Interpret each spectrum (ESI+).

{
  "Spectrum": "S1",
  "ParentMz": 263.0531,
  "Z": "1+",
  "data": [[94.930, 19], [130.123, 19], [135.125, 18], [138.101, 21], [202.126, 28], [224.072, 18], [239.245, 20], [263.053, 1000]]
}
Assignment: Not annotated. tR 7.2 min. Energy setting: 30.

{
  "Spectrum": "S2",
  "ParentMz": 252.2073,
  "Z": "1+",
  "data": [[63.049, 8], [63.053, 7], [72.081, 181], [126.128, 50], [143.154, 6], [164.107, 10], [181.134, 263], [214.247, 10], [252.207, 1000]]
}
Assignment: Likely formula C14H25N3O ([M+H]+, ion C14H26N3O+). tR 7.2 min. Energy setting: 30.
Assigned peaks: 252.207 C14H26N3O+ precursor | 181.134 C10H17N2O+ loss of C4H9N | 126.128 C8H16N+ | 72.081 C4H10N+

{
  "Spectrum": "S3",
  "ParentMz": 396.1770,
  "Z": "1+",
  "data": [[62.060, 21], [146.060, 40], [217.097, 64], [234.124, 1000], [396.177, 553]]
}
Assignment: Likely formula C18H25N3O7 ([M+H]+, ion C18H26N3O7+). tR 7.2 min. Energy setting: 30.
Assigned peaks: 396.177 C18H26N3O7+ precursor | 234.124 C12H16N3O2+ | 217.097 C12H13N2O2+

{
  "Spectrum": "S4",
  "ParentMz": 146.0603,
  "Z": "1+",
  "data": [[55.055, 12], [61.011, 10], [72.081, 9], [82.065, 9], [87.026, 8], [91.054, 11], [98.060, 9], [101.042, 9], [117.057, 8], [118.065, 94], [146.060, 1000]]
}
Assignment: Ion formula C9H8NO+; adduct and structure open. tR 7.2 min. Energy setting: 30.
Assigned peaks: 146.060 C9H8NO+ precursor | 118.065 C8H8N+ loss of CO | 91.054 C7H7+ loss of C2HNO

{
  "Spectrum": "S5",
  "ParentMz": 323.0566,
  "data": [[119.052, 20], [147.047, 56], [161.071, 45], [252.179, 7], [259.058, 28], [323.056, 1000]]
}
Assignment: Unassigned. tR 7.2 min. Energy setting: 30.

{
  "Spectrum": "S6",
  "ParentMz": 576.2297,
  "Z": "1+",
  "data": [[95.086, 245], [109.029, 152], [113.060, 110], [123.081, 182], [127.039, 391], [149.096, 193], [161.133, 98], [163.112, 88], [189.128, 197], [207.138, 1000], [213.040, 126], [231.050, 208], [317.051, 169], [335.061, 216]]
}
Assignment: Likely formula C25H34O14 ([M+NH4]+, ion C25H38NO14+). tR 7.2 min. Energy setting: 30.
Assigned peaks: 335.061 C12H15O11+ | 317.051 C12H13O10+ | 231.050 C9H11O7+ | 213.040 C9H9O6+ | 207.138 C13H19O2+ | 189.128 C13H17O+ | 163.112 C11H15O+ | 161.133 C12H17+ | 149.096 C10H13O+ | 127.039 C6H7O3+ | 123.081 C8H11O+ | 113.060 C6H9O2+ | 109.029 C6H5O2+ | 95.086 C7H11+

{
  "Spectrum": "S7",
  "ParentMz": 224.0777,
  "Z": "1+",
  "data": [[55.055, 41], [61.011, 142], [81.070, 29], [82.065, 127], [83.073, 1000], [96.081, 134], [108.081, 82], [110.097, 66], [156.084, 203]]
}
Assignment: The ion is best explained as C8H18NO2S2+. tR 7.2 min. Energy setting: 30.
Assigned peaks: 156.084 C8H14NS+ loss of H4O2S | 110.097 C7H12N+ | 108.081 C7H10N+ | 96.081 C6H10N+ | 82.065 C5H8N+ | 61.011 C2H5S+ | 55.055 C4H7+

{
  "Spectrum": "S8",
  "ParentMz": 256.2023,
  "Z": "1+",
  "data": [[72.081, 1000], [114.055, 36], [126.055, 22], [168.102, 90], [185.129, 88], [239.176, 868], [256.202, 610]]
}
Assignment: Likely formula C13H25N3O2 ([M+H]+, ion C13H26N3O2+). tR 7.2 min. Energy setting: 30.
Assigned peaks: 256.202 C13H26N3O2+ precursor | 239.176 C13H23N2O2+ loss of NH3 | 185.129 C9H17N2O2+ loss of C4H9N | 168.102 C9H14NO2+ loss of C4H12N2 | 72.081 C4H10N+

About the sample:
Species: Arabidopsis thaliana
Instrument: Thermo Q Exactive HF hybrid Orbitrap
Method: HILIC amide, positive mode
Material: plant tissue
Project: Arabidopsis Nit1 knockout metabolomics
Accession: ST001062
